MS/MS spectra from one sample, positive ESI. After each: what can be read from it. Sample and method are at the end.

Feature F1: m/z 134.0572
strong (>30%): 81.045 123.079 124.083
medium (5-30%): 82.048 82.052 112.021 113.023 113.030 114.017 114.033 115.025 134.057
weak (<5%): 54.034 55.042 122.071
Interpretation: No annotation. It comes off at 1.9 min.

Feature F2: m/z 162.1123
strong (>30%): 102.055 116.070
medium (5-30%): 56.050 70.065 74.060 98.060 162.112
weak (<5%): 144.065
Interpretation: The ion is C7H16NO3+. It comes off at 1.8 min.
Annotated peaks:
  162.112 = precursor
  116.070 = C5H10NO2+ loss of C2H6O
  102.055 = C4H8NO2+ loss of C3H8O
  98.060 = C5H8NO+ loss of C2H8O2
  74.060 = C3H8NO+ loss of C4H8O2
  70.065 = C4H8N+ loss of C3H8O3
  56.050 = C3H6N+

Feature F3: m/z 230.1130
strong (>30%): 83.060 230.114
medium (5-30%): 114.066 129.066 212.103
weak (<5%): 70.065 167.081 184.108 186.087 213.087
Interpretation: The ion is C9H16N3O4+. It comes off at 1.8 min.
Annotated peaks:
  230.114 = precursor
  213.087 = C9H13N2O4+ loss of NH3
  212.103 = C9H14N3O3+ loss of H2O
  186.087 = C7H12N3O3+ loss of C2H4O
  184.108 = C8H14N3O2+ loss of CH2O2
  167.081 = C8H11N2O2+ loss of CH5NO2
  129.066 = C5H9N2O2+
  114.066 = C4H8N3O+
  83.060 = C4H7N2+
  70.065 = C4H8N+

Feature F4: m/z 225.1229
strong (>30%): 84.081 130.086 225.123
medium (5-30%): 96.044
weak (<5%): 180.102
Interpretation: The ion is C11H17N2O3+. It comes off at 1.9 min.
Annotated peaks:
  225.123 = precursor
  130.086 = C6H12NO2+ loss of C5H5NO
  96.044 = C5H6NO+
  84.081 = C5H10N+
Ranked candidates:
  0.30 2-amino-6-(3-hydroxypyridin-1-ium-1-yl)hexanoic acid, NC(CCCC[n+]1cccc(O)c1)C(=O)O as [M]+
  0.04 NC(CCCCn1ccc(=O)cc1)C(=O)O as [M+H]+ (in silico)
  0.66 none of these

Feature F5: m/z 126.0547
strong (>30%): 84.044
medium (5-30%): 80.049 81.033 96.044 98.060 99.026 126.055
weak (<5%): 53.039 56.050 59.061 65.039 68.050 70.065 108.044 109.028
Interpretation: The ion is C6H8NO2+. It comes off at 1.9 min.
Annotated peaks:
  126.055 = precursor
  109.028 = C6H5O2+ loss of NH3
  98.060 = C5H8NO+ loss of CO
  96.044 = C5H6NO+ loss of CH2O
  84.044 = C4H6NO+ loss of C2H2O
  81.033 = C5H5O+ loss of CH3NO
  80.049 = C5H6N+ loss of CH2O2
  70.065 = C4H8N+ loss of C2O2
  68.050 = C4H6N+ loss of C2H2O2
  65.039 = C5H5+ loss of CH3NO2

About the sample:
Organism or sample type: Homo sapiens
Material: stool
Treatment: omnivore diet
Extract: wet
Method: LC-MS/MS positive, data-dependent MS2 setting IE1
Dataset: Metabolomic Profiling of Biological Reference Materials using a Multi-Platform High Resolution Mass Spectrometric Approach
